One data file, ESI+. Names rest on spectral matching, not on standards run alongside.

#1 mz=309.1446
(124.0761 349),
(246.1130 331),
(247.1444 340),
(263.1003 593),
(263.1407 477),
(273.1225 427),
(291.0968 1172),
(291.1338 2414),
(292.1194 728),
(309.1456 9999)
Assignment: The ion is C15H21N2O5+. Confidence 0.99. Retention 156 s.
Peak assignments: 124.0761 = C7H10NO+ | 246.1130 = C14H16NO3+ | 247.1444 = C14H19N2O2+ | 291.1338 = C15H19N2O4+ | 309.1456 = C15H21N2O5+ (precursor)

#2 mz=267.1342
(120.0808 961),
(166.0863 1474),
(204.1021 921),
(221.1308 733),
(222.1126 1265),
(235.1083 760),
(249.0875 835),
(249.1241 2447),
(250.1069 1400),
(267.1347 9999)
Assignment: Ion formula probably C13H19N2O4+. Confidence 0.88. Retention 159 s.
Peak assignments: 120.0808 = C8H10N+ | 166.0863 = C9H12NO2+ | 204.1021 = C12H14NO2+ | 222.1126 = C12H16NO3+ | 235.1083 = C12H15N2O3+ | 249.1241 = C13H17N2O3+ | 250.1069 = C13H16NO4+ | 267.1347 = C13H19N2O4+ (precursor)

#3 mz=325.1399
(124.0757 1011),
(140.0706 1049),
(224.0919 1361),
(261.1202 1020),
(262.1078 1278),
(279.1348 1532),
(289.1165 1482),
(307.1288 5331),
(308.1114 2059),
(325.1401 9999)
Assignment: The ion is C15H21N2O6+. Confidence 0.99. Retention 160 s.
Peak assignments: 124.0757 = C7H10NO+ | 140.0706 = C7H10NO2+ | 224.0919 = C11H14NO4+ | 262.1078 = C14H16NO4+ | 279.1348 = C14H19N2O4+ | 307.1288 = C15H19N2O5+ | 325.1401 = C15H21N2O6+ (precursor)

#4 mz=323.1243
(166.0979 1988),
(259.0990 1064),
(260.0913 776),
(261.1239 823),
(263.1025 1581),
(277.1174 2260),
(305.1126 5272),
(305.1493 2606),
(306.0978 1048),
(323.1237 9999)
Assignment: The ion is C15H19N2O6+. Confidence 0.99. Retention 160 s.
Peak assignments: 260.0913 = C14H14NO4+ | 261.1239 = C14H17N2O3+ | 263.1025 = C13H15N2O4+ | 305.1126 = C15H17N2O5+ | 306.0978 = C15H16NO6+ | 323.1237 = C15H19N2O6+ (precursor)

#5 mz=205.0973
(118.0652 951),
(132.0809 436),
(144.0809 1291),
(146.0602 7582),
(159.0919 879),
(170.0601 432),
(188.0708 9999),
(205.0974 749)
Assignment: [M+H]+ of Tryptophan (C11H12N2O2); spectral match. NC(Cc1c[nH]c2ccccc12)C(=O)O The spectrum does not separate it from O=C(O)CNCc1c[nH]c2ccccc12. Class: Indoles and derivatives. Retention 162 s.
Peak assignments: 118.0652 = C8H8N+ | 132.0809 = C9H10N+ | 144.0809 = C10H10N+ | 146.0602 = C9H8NO+ | 159.0919 = C10H11N2+ | 170.0601 = C11H8NO+ | 188.0708 = C11H10NO2+ | 205.0974 = C11H13N2O2+ (precursor)

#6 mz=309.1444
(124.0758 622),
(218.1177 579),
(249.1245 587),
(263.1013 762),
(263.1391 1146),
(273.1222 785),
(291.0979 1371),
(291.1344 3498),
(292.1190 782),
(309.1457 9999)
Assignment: The ion is C15H21N2O5+. Confidence 0.99. Retention 162 s.
Peak assignments: 124.0758 = C7H10NO+ | 218.1177 = C13H16NO2+ | 249.1245 = C13H17N2O3+ | 263.1391 = C14H19N2O3+ | 291.1344 = C15H19N2O4+ | 292.1190 = C15H18NO5+ | 309.1457 = C15H21N2O5+ (precursor)

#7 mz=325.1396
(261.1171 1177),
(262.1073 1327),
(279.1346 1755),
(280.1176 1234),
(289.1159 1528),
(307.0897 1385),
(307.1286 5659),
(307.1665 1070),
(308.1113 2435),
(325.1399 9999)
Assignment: The ion is C15H21N2O6+. Confidence 0.99. Retention 166 s.
Peak assignments: 262.1073 = C14H16NO4+ | 279.1346 = C14H19N2O4+ | 280.1176 = C14H18NO5+ | 307.1286 = C15H19N2O5+ | 325.1399 = C15H21N2O6+ (precursor)

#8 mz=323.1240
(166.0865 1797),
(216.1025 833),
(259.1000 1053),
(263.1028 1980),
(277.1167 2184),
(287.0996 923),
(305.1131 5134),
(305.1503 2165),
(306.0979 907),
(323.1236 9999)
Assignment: The ion is C15H19N2O6+. Confidence 0.99. Retention 166 s.
Peak assignments: 166.0865 = C9H12NO2+ | 216.1025 = C13H14NO2+ | 263.1028 = C13H15N2O4+ | 305.1131 = C15H17N2O5+ | 306.0979 = C15H16NO6+ | 323.1236 = C15H19N2O6+ (precursor)

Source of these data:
Source given for the study: environmental samples
Mass spectrometer: Q Exactive
This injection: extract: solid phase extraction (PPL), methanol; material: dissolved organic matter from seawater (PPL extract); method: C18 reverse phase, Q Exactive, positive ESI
Data set: Lab ETNP 2017 and 2018
